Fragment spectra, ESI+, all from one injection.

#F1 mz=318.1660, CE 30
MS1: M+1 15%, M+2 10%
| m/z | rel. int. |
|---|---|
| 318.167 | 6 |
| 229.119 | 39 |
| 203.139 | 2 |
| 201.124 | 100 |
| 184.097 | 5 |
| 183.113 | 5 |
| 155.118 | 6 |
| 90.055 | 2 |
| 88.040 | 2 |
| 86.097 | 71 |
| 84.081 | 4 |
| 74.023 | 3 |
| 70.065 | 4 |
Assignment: Ion C13H24N3O6+, likely [M+H]+ of C13H23N3O6; structure open. Class: Polypeptides. Retention 252 s.
Structure candidates for C13H23N3O6 [M+H]+, most likely first: Asp-Ile-Ala, CCC(C)C(NC(=O)C(N)CC(=O)O)C(=O)NC(C)C(=O)O (12%); Asp-Leu-Ala, CC(C)CC(NC(=O)C(N)CC(=O)O)C(=O)NC(C)C(=O)O (11%); none of these (77%)
Assigned peaks: 318.167 = C13H24N3O6+ (precursor); 229.119 = C10H17N2O4+ (C3H7NO2 lost); 201.124 = C9H17N2O3+; 184.097 = C9H14NO3+; 183.113 = C9H15N2O2+; 155.118 = C8H15N2O+; 86.097 = C5H12N+; 70.065 = C4H8N+

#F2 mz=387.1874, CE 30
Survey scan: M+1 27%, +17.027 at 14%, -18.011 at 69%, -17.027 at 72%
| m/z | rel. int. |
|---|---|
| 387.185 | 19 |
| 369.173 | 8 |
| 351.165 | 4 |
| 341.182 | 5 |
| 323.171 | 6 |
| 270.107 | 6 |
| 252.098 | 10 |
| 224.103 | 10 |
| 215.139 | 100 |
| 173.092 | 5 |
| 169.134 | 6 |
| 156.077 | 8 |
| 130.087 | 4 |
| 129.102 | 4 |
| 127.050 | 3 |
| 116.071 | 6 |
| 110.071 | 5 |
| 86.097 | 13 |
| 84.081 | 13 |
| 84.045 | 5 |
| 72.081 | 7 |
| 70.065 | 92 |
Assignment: Ion C16H27N4O7+, likely [M+H]+ of C16H26N4O7; structure open. Class: Polypeptides. Retention 252 s.
Structure candidates for C16H26N4O7 [M+H]+, most likely first: CC(C)C(NC(=O)C1CCCN1C(=O)CNC(=O)C(N)CC(=O)O)C(=O)O (in silico) (19%); none of these (81%)
Assigned peaks: 387.185 = C16H27N4O7+ (precursor); 341.182 = C15H25N4O5+ (CH2O2 lost); 252.098 = C11H14N3O4+; 224.103 = C10H14N3O3+; 215.139 = C10H19N2O3+; 173.092 = C7H13N2O3+; 169.134 = C9H17N2O+; 156.077 = C6H10N3O2+; 130.087 = C6H12NO2+; 116.071 = C5H10NO2+; 110.071 = C5H8N3+; 86.097 = C5H12N+; 84.081 = C5H10N+; 84.045 = C4H6NO+; 72.081 = C4H10N+; 70.065 = C4H8N+

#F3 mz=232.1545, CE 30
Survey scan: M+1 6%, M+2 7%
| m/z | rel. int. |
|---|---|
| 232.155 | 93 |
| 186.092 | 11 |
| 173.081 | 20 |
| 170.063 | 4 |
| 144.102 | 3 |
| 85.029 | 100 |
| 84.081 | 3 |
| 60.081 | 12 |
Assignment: C11H22NO4, seen as [M]+: CAR 4:0. (acylcarnitine). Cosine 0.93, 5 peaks. Retention 253 s.
Assigned peaks: 232.155 = C11H22NO4+ (precursor); 173.081 = C8H13O4+ (C3H9N lost); 144.102 = C7H14NO2+ (C4H8O2 lost); 85.029 = C4H5O2+; 60.081 = C3H10N+

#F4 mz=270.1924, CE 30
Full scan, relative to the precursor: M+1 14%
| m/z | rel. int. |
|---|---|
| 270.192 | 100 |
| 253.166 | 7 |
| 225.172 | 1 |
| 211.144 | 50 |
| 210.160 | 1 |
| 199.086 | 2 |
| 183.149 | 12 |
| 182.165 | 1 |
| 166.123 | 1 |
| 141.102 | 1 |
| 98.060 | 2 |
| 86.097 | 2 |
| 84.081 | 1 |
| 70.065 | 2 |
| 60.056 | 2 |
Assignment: Ion C12H24N5O2+, likely [M+H]+ of C12H23N5O2; structure open. Class: Carboxylic acids and derivatives. Retention 253 s.
Structure candidates for C12H23N5O2 [M+H]+, most likely first: cyclo(L-Leu-Arg), CC(C)CC1NC(=O)C(CCCNC(=N)N)NC1=O (44%); CCC(C)C1NC(=O)C(CCCNC(=N)N)NC1=O (in silico) (7%); none of these (49%)
Assigned peaks: 270.192 = C12H24N5O2+ (precursor); 253.166 = C12H21N4O2+ (NH3 lost); 211.144 = C11H19N2O2+ (CH5N3 lost); 183.149 = C10H19N2O+ (C2H5N3O lost); 70.065 = C4H8N+

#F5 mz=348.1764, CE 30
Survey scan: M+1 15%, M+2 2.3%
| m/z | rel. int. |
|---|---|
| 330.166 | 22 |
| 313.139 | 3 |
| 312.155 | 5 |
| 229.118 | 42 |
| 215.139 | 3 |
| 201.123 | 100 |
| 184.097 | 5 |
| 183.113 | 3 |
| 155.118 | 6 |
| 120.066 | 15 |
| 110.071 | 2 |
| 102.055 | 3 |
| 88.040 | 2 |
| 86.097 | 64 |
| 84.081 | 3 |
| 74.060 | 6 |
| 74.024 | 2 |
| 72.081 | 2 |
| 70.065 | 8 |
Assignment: Ion C14H26N3O7+, likely [M+H]+ of C14H25N3O7; structure open. Retention 255 s.
Structure candidates for C14H25N3O7 [M+H]+, most likely first: Asp-Leu-Thr, CC(C)CC(NC(=O)C(N)CC(=O)O)C(=O)NC(C(=O)O)C(C)O (20%); Asp-Ile-Thr, CCC(C)C(NC(=O)C(N)CC(=O)O)C(=O)NC(C(=O)O)C(C)O (13%); none of these (67%)
Assigned peaks: 330.166 = C14H24N3O6+ (H2O lost); 312.155 = C14H22N3O5+ (2 H2O lost); 229.118 = C10H17N2O4+; 201.123 = C9H17N2O3+; 184.097 = C9H14NO3+; 155.118 = C8H15N2O+; 120.066 = C4H10NO3+; 86.097 = C5H12N+; 74.060 = C3H8NO+; 70.065 = C4H8N+

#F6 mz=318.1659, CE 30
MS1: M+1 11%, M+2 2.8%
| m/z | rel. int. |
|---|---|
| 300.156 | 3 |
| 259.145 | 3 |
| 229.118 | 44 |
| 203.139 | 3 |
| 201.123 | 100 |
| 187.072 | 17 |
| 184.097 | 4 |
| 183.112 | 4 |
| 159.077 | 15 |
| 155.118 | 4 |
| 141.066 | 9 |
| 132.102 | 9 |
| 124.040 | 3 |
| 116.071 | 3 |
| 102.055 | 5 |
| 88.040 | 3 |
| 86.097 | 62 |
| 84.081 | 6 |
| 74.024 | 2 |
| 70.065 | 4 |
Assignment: Ion C13H24N3O6+, likely [M+H]+ of C13H23N3O6; structure open. Retention 257 s.
Assigned peaks: 229.118 = C10H17N2O4+ (C3H7NO2 lost); 201.123 = C9H17N2O3+; 187.072 = C7H11N2O4+; 184.097 = C9H14NO3+; 183.112 = C9H15N2O2+; 159.077 = C6H11N2O3+; 155.118 = C8H15N2O+; 141.066 = C6H9N2O2+; 132.102 = C6H14NO2+; 102.055 = C4H8NO2+; 86.097 = C5H12N+; 84.081 = C5H10N+

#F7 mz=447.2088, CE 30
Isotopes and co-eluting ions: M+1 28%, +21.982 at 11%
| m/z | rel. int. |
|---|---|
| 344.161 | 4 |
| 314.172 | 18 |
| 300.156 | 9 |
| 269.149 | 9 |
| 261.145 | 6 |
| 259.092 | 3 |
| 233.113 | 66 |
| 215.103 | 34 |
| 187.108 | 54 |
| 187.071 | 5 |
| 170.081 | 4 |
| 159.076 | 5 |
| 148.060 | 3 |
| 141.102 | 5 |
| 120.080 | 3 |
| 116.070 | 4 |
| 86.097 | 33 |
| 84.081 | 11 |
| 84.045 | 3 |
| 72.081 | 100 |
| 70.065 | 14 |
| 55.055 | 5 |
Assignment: Ion C18H31N4O9+, likely [M+H]+ of C18H30N4O9; structure open. Class: Polypeptides. Retention 258 s.
Assigned peaks: 314.172 = C14H24N3O5+; 300.156 = C13H22N3O5+; 269.149 = C13H21N2O4+; 261.145 = C11H21N2O5+; 233.113 = C9H17N2O5+; 215.103 = C9H15N2O4+; 187.108 = C8H15N2O3+; 187.071 = C7H11N2O4+; 159.076 = C6H11N2O3+; 141.102 = C7H13N2O+; 86.097 = C5H12N+; 84.081 = C5H10N+; 72.081 = C4H10N+; 70.065 = C4H8N+; 55.055 = C4H7+

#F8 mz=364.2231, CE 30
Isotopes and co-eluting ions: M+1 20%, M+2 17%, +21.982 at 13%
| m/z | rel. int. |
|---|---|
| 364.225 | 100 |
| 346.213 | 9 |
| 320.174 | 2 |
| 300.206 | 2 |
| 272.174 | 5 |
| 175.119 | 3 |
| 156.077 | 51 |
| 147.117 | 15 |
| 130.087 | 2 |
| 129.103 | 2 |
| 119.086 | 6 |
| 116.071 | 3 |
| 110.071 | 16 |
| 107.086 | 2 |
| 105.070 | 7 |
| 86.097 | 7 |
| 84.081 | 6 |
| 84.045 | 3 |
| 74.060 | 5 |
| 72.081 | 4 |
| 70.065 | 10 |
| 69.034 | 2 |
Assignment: Best ion formula, uncertain: C19H30N3O4+. Retention 259 s.
Assigned peaks: 364.225 = C19H30N3O4+ (precursor); 346.213 = C19H28N3O3+ (H2O lost); 156.077 = C6H10N3O2+; 147.117 = C11H15+; 129.103 = C6H13N2O+; 119.086 = C9H11+; 116.071 = C5H10NO2+; 110.071 = C5H8N3+; 105.070 = C8H9+; 86.097 = C5H12N+; 84.081 = C5H10N+; 84.045 = C4H6NO+; 74.060 = C3H8NO+; 72.081 = C4H10N+; 70.065 = C4H8N+; 69.034 = C4H5O+

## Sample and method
Acquired on: Thermo Q Exactive Orbitrap
This injection: run type: pooled QC; material: Feces; chromatography: Reversed phase; Thermo Hypersil GOLD aQ (100 x 2.1mm,1.9um)
Study: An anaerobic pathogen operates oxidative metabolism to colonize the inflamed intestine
